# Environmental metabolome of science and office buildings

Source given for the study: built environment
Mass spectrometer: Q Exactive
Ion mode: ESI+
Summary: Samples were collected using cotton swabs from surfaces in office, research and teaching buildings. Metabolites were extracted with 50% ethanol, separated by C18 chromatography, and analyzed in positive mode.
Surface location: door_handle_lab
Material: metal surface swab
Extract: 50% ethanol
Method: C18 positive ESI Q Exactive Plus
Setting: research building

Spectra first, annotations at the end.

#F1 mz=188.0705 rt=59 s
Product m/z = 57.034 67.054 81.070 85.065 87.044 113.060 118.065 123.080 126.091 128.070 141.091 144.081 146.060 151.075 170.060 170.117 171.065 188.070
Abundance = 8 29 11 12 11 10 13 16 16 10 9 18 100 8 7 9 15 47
assignment = [C3H5O+] [C5H7+] - - - - [C8H8N+ (C3H2O2 lost)] - - - - [C10H10N+ (CO2 lost)] [C9H8NO+ (C2H2O lost)] - [C11H8NO+ (H2O lost)] - - [C11H10NO2+ (precursor)]
#F2 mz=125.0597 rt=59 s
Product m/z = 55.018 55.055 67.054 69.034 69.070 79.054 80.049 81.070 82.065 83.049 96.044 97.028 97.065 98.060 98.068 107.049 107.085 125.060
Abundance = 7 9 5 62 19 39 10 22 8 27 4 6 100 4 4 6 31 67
assignment = [C3H3O+ (C4H6O lost)] [C4H7+ (C3H2O2 lost)] [C5H7+ (C2H2O2 lost)] [C4H5O+ (C3H4O lost)] [C5H9+ (C2O2 lost)] [C6H7+ (CH2O2 lost)] - [C6H9+ (CO2 lost)] - [C5H7O+ (C2H2O lost)] - [C5H5O2+ (C2H4 lost)] [C6H9O+ (CO lost)] - - [C7H7O+ (H2O lost)] - [C7H9O2+ (precursor)]
#F3 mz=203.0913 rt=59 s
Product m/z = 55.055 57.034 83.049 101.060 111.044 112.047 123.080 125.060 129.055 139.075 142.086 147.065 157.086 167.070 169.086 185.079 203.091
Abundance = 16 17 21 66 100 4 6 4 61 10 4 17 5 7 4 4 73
assignment = [C4H7+] [C3H5O+] [C5H7O+] [C5H9O2+] [C6H7O2+ (C3H8O3 lost)] - [C8H11O+ (CH4O4 lost)] [C7H9O2+ (C2H6O3 lost)] [C6H9O3+ (C3H6O2 lost)] [C8H11O2+ (CH2O2 + H2O lost)] - [C6H11O4+ (C3H4O lost)] [C8H13O3+ (CH2O2 lost)] [C9H11O3+ (2 H2O lost)] - - [C9H15O5+ (precursor)]
#F4 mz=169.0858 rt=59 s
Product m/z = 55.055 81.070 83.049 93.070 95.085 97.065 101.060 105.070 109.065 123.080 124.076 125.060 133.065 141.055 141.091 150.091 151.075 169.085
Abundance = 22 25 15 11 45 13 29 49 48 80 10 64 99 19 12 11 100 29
assignment = [C4H7+] [C6H9+ (C3H4O3 lost)] [C5H7O+ (C4H6O2 lost)] [C7H9+ (C2H4O3 lost)] [C7H11+ (C2H2O3 lost)] [C6H9O+ (C3H4O2 lost)] [C5H9O2+ (C4H4O lost)] [C8H9+ (CH2O2 + H2O lost)] [C7H9O+ (C2H4O2 lost)] [C8H11O+ (CH2O2 lost)] - [C7H9O2+ (C2H4O lost)] [C9H9O+ (2 H2O lost)] [C7H9O3+ (C2H4 lost)] [C8H13O2+ (CO lost)] - [C9H11O2+ (H2O lost)] [C9H13O3+ (precursor)]
#F5 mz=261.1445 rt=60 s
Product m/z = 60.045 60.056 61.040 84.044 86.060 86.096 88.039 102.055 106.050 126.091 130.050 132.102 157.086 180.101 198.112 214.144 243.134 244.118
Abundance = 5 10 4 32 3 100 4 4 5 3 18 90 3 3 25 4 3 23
assignment = - - - [C4H6NO+] [C4H8NO+] [C5H12N+] - [C4H8NO2+] - - [C5H8NO3+] [C6H14NO2+] - - [C10H16NO3+ (CH5NO2 lost)] - [C11H19N2O4+ (H2O lost)] [C11H18NO5+ (NH3 lost)]
#F6 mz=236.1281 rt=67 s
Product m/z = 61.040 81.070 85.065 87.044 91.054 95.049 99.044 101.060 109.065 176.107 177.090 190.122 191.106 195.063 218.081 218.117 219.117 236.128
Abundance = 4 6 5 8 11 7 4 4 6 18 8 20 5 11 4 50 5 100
assignment = - [C6H9+] [C5H9O+] [C4H7O2+] [C7H7+] [C6H7O+] [C5H7O2+] [C5H9O2+] [C7H9O+] [C11H14NO+ (C2H4O2 lost)] [C11H13O2+ (C2H5NO lost)] [C12H16NO+ (CH2O2 lost)] [C12H15O2+ (CH3NO lost)] - - [C13H16NO2+ (H2O lost)] - [C13H18NO3+ (precursor)]
#F7 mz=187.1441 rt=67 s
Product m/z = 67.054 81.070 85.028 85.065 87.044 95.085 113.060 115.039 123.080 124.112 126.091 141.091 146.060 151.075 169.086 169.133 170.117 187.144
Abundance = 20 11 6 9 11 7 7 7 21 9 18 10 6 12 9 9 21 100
assignment = [C5H7+] [C6H9+] [C4H5O2+] [C5H9O+] [C4H7O2+] [C7H11+ (C2H8N2O2 lost)] [C6H9O2+ (C3H10N2 lost)] - [C8H11O+ (CH8N2O lost)] [C8H14N+ (CH5NO2 lost)] [C7H12NO+ (C2H7NO lost)] [C8H13O2+ (CH6N2 lost)] - - - [C9H17N2O+ (H2O lost)] [C9H16NO2+ (NH3 lost)] [C9H19N2O2+ (precursor)]
#F8 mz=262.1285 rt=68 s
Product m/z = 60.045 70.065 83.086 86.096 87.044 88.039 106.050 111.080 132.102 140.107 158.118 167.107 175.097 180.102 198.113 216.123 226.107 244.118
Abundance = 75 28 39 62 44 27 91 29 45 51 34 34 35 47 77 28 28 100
assignment = [C2H6NO+] [C4H8N+] [C6H11+] [C5H12N+] [C4H7O2+] [C3H6NO2+] [C3H8NO3+] [C7H11O+] [C6H14NO2+] [C8H14NO+] [C8H16NO2+] [C10H15O2+ (CH5NO4 lost)] [C8H15O4+ (C3H5NO2 lost)] [C10H14NO2+ (CH6O4 lost)] [C10H16NO3+ (CH2O2 + H2O lost)] [C10H18NO4+ (CH2O2 lost)] [C11H16NO4+ (2 H2O lost)] [C11H18NO5+ (H2O lost)]

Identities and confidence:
F1 (188.0705): Ion formula C11H10NO2+; adduct and structure open. May be an in-source fragment. (p = 0.99)
F2 (125.0597): Ion formula C7H9O2+; adduct and structure open. (p = 1.00) May be an in-source fragment of F4.
F3 (203.0913): Ion formula C9H15O5+; adduct and structure open. (p = 1.00)
F4 (169.0858): Ion formula C9H13O3+; adduct and structure open.
F5 (261.1445): Neutral formula C11H20N2O5 ([M+H]+); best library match gamma-Glutamylleucine, SMILES CC(C)CC(N=C(O)CCC(N)C(=O)O)C(=O)O. Regioisomers cannot be ruled out by MS2.
F6 (236.1281): Likely formula C13H17NO3 ([M+H]+, ion C13H18NO3+).
F7 (187.1441): Ion formula C9H19N2O2+; adduct and structure open. (p = 0.96)
F8 (262.1285): Likely formula C11H19NO6 ([M+H]+, ion C11H20NO6+). (p = 0.97).
Candidates for C11H19NO6 [M+H]+, with the chance of each: O=C(O)CCCCCCC(=O)NC(CO)C(=O)O (in silico) 0.18; none of these 0.82
